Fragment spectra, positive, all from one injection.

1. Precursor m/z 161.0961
strong: 161.0963 [C11H13O+ (precursor)],133.0650 [C9H9O+],101.0599,129.0547 | weak: 87.0442,143.0858 [C11H11+],133.1014 [C10H13+],105.0701 [C8H9+],119.0857 [C9H11+],117.0700 [C9H9+],118.9546,91.0542 [C7H7+],59.0494 [C3H7O+],142.9782,125.0597,55.0546 [C4H7+],146.0726,69.0701 [C5H9+],97.1013,115.0756,125.0960,97.0650 [C6H9O+],101.0234,57.0702 [C4H9+],99.0806,116.9661,81.0700 [C6H9+],142.9832
Call: Ion formula C11H13O+; adduct and structure open. Estimated probability 0.94. It comes off at 10.6 min.

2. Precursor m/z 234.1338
strong: 217.1073 [C10H17O5+],173.0810 [C8H13O4+],155.0708 [C8H11O3+],111.1170 [C8H15+] | weak: 129.1274 [C8H17O+],69.0702 [C5H9+],199.0970 [C10H15O4+],111.0440 [C6H7O2+],126.1569,157.0856 [C8H13O3+],129.0134,129.0546 [C6H9O3+],221.2287,96.1211,148.0487,136.8832
Call: Ion formula C10H20NO5+; adduct and structure open. Estimated probability 1.00. It comes off at 10.6 min.

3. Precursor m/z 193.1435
strong: 59.0494 [C3H7O+] | weak: 165.0341,117.0910 [C6H13O2+],153.0340,175.1484,135.0232,57.0338 [C3H5O+],137.0601,135.1171,123.0236,164.9850,129.0570
Call: Likely formula C9H20O4 ([M+H]+, ion C9H21O4+). Class: Organooxygen compounds. Estimated probability 0.98. It comes off at 9.5 min.

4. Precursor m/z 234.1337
strong: 217.1072 [C10H17O5+],173.0810 [C8H13O4+],155.0704 [C8H11O3+] | weak: 111.1168 [C8H15+],122.0601,199.0965 [C10H15O4+],111.0442 [C6H7O2+],221.2109,129.0545 [C6H9O3+],181.9867,168.1906,110.9349,129.1273 [C8H17O+],54.0362,190.0892,54.0040,82.9512
Call: Ion formula C10H20NO5+; adduct and structure open. Estimated probability 1.00. It comes off at 11.6 min.

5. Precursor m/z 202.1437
strong: 167.1068 [C10H15O2+],149.0961 [C10H13O+],185.1174 [C10H17O3+],107.0856 [C8H11+] | weak: 121.1012 [C9H13+],139.1120 [C9H15O+],161.9731,178.9573,101.0600 [C5H9O2+],109.0648 [C7H9O+],167.1431,69.0701
Call: Likely formula C10H16O3 ([M+NH4]+, ion C10H20NO3+). Class: Lactones. Estimated probability 0.97. It comes off at 12.0 min.
Candidates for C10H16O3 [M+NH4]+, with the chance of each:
  CC(=O)CCCCC1CCC(=O)O1 (in silico), p=0.17
  CC(=O)CCC1CC(=O)OC1(C)C, p=0.03
  6,6-dimethyl-5-(2-oxopropyl)oxan-2-one, CC(=O)CC1CCC(=O)OC1(C)C, p=0.03
  other, p=0.77

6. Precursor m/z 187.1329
strong: 109.1013 [C8H13+],173.1175 [C9H17O3+],67.0544 [C5H7+],127.0756 [C7H11O2+],109.0649 [C7H9O+],81.0700 [C6H9+],123.1169 [C9H15+],95.0856 [C7H11+] | weak: 169.0859,105.0336,163.9887,151.1119 [C10H15O+],169.1224 [C10H17O2+],113.0599 [C6H9O2+],83.0857 [C6H11+],123.0807 [C8H11O+],93.0701 [C7H9+],133.1014 [C10H13+],187.1331 [C10H19O3+ (precursor)],85.0650 [C5H9O+],99.0807 [C6H11O+],141.0912 [C8H13O2+],155.1071 [C9H15O2+],111.0806 [C7H11O+],107.0857 [C8H11+],141.1277 [C9H17O+],91.0545 [C7H7+],145.9783
Call: Ion formula C10H19O3+; adduct and structure open. Estimated probability 1.00. It comes off at 10.6 min.

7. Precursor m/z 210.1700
strong: 59.0494 [C3H7O+],117.0911 [C6H13O2+],193.1435 [C9H21O4+] | weak: 161.9978,135.1018 [C6H15O3+],192.1830,151.9769,57.0338 [C3H5O+],129.0596,98.1247,141.1804,112.0384
Call: Likely formula C9H20O4 ([M+NH4]+, ion C9H24NO4+). Class: Organooxygen compounds. Estimated probability 0.96. It comes off at 9.4 min.
Candidates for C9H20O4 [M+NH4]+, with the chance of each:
  1-[2-(2-hydroxypropoxy)propoxy]propan-2-ol, CC(O)COCC(C)OCC(C)O, p=0.14
  3-[3-(3-hydroxypropoxy)propoxy]propan-1-ol, OCCCOCCCOCCCO, p=0.12
  2-[2-(2-hydroxypropoxy)propoxy]propan-1-ol, CC(O)COC(C)COC(C)CO, p=0.07
  other, p=0.67

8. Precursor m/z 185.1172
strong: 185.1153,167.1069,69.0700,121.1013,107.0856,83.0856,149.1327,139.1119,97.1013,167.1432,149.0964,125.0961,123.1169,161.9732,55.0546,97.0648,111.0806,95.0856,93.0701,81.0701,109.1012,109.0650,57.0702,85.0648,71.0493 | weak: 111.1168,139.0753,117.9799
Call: Unassigned. It comes off at 10.7 min.

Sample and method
Mass spectrometer: Q Exactive HF
Method: positive mode LC-MS/MS, Q Exactive HF
Run type: blank
Title: DOM Interlab-LCMS 2021 - Lab24
Accession: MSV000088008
